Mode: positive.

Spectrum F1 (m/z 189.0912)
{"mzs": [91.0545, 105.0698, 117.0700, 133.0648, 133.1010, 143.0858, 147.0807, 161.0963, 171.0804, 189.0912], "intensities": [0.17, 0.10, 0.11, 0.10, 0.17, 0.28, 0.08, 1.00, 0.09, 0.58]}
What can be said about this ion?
Composition C12H13O2+; not identified further. Estimated probability 1.00. RT 2.7 min.
Fragment ions: 189.0912 = precursor | 171.0804 = C12H11O+ (loss of H2O) | 161.0963 = C11H13O+ (loss of CO) | 147.0807 = C10H11O+ (loss of C2H2O) | 143.0858 = C11H11+ (loss of CH2O2) | 133.1010 = C10H13+ (loss of C2O2) | 133.0648 = C9H9O+ (loss of C3H4O) | 117.0700 = C9H9+ (loss of C3H4O2) | 105.0698 = C8H9+ (loss of C4H4O2) | 91.0545 = C7H7+ (loss of C5H6O2)

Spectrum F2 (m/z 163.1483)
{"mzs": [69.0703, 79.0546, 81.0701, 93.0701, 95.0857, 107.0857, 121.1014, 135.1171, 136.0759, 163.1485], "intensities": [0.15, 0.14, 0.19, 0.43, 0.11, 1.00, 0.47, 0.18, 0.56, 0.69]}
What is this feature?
Composition C12H19+; not identified further. Estimated probability 1.00. RT 2.8 min.
Fragment ions: 163.1485 = precursor | 135.1171 = C10H15+ (loss of C2H4) | 121.1014 = C9H13+ (loss of C3H6) | 107.0857 = C8H11+ (loss of C4H8) | 95.0857 = C7H11+ (loss of C5H8) | 93.0701 = C7H9+ (loss of C5H10) | 81.0701 = C6H9+ (loss of C6H10) | 79.0546 = C6H7+ (loss of C6H12) | 69.0703 = C5H9+ (loss of C7H10)

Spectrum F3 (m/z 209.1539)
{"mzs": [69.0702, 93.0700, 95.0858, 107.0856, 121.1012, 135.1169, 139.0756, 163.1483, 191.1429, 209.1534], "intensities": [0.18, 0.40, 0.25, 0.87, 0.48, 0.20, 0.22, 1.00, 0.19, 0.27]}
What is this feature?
Composition C13H21O2+; not identified further. Estimated probability 1.00. RT 2.8 min.
Fragment ions: 209.1534 = precursor | 191.1429 = C13H19O+ (loss of H2O) | 163.1483 = C12H19+ (loss of CH2O2) | 139.0756 = C8H11O2+ (loss of C5H10) | 135.1169 = C10H15+ (loss of C3H6O2) | 121.1012 = C9H13+ (loss of C4H8O2) | 107.0856 = C8H11+ | 95.0858 = C7H11+ | 93.0700 = C7H9+ | 69.0702 = C5H9+

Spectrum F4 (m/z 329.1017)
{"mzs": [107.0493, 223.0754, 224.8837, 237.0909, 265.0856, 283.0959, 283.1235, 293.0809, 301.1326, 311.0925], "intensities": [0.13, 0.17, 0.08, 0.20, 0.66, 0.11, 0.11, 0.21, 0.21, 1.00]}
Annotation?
Likely formula C18H16O6 ([M+H]+, ion C18H17O6+). Estimated probability 0.94. RT 2.8 min.
Fragment ions: 311.0925 = C18H15O5+ (loss of H2O) | 293.0809 = C18H13O4+ (loss of 2 H2O) | 283.0959 = C17H15O4+ (loss of CH2O2) | 265.0856 = C17H13O3+ (loss of CH2O2 + H2O) | 237.0909 = C16H13O2+ (loss of C2H4O4) | 223.0754 = C15H11O2+ | 107.0493 = C7H7O+

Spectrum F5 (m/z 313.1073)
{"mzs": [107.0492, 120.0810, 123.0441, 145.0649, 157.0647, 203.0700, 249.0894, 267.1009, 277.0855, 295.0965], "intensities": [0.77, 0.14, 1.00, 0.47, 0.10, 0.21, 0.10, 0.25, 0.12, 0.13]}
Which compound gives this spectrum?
Precursor ion composition C18H17O5+; no structure assigned. RT 2.8 min.
Fragment ions: 295.0965 = C18H15O4+ (loss of H2O) | 277.0855 = C18H13O3+ (loss of 2 H2O) | 203.0700 = C12H11O3+ | 157.0647 = C11H9O+ | 145.0649 = C10H9O+ | 123.0441 = C7H7O2+ | 107.0492 = C7H7O+

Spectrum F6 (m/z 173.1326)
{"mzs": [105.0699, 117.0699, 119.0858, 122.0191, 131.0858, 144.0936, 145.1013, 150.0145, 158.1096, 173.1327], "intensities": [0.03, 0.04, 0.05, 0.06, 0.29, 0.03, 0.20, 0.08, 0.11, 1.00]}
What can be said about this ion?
Composition C13H17+; not identified further. Estimated probability 1.00. RT 2.9 min.
Candidates, with the chance of each: 10% 4,6,7-trimethyl-1,2,3,4-tetrahydronaphthalen-1-ol, Cc1cc2c(cc1C)C(O)CCC2C as [M+H-H2O]+ | 4% 2,2,4,7-tetramethyl-1,3-dihydroinden-1-ol, Cc1ccc(C)c2c1CC(C)(C)C2O as [M+H-H2O]+ | 3% 1,1,6-Trimethyl-1,2-dihydronaphthalene, Cc1ccc2c(c1)C=CCC2(C)C as [M+H]+ | 83% not listed
Fragment ions: 173.1327 = precursor | 158.1096 = C12H14+• | 145.1013 = C11H13+ (loss of C2H4) | 131.0858 = C10H11+ (loss of C3H6) | 119.0858 = C9H11+ (loss of C4H6) | 117.0699 = C9H9+ (loss of C4H8) | 105.0699 = C8H9+ (loss of C5H8)

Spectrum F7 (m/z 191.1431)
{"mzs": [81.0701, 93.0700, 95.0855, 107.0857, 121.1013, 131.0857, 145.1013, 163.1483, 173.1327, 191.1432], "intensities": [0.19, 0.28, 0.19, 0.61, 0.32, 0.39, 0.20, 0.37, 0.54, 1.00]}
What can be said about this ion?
Composition C13H19O+; not identified further. Estimated probability 1.00. RT 2.9 min.
Fragment ions: 191.1432 = precursor | 173.1327 = C13H17+ (loss of H2O) | 163.1483 = C12H19+ (loss of CO) | 145.1013 = C11H13+ (loss of C2H6O) | 131.0857 = C10H11+ (loss of C3H8O) | 121.1013 = C9H13+ (loss of C4H6O) | 107.0857 = C8H11+ (loss of C5H8O) | 95.0855 = C7H11+ (loss of C6H8O) | 93.0700 = C7H9+ (loss of C6H10O) | 81.0701 = C6H9+

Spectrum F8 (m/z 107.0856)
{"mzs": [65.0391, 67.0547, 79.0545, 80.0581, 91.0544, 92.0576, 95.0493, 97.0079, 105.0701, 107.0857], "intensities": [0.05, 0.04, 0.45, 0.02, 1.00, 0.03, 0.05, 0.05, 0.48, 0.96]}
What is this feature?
Composition C8H11+; not identified further. Estimated probability 1.00. RT 2.9 min.
Fragment ions: 107.0857 = precursor | 91.0544 = C7H7+ (loss of CH4) | 79.0545 = C6H7+ (loss of C2H4) | 67.0547 = C5H7+ (loss of C3H4) | 65.0391 = C5H5+ (loss of C3H6)

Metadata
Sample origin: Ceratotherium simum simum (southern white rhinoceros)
Instrument: Q Exactive
Preparation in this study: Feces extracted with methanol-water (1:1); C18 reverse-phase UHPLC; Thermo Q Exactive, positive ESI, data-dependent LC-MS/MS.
Extract: methanol-water (1:1)
Method: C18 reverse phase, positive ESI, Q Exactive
Health: healthy
Material: feces
Sex: female
Study: SD Zoo - Rhino fecal samples 2019
Tags: Rhino, fecal
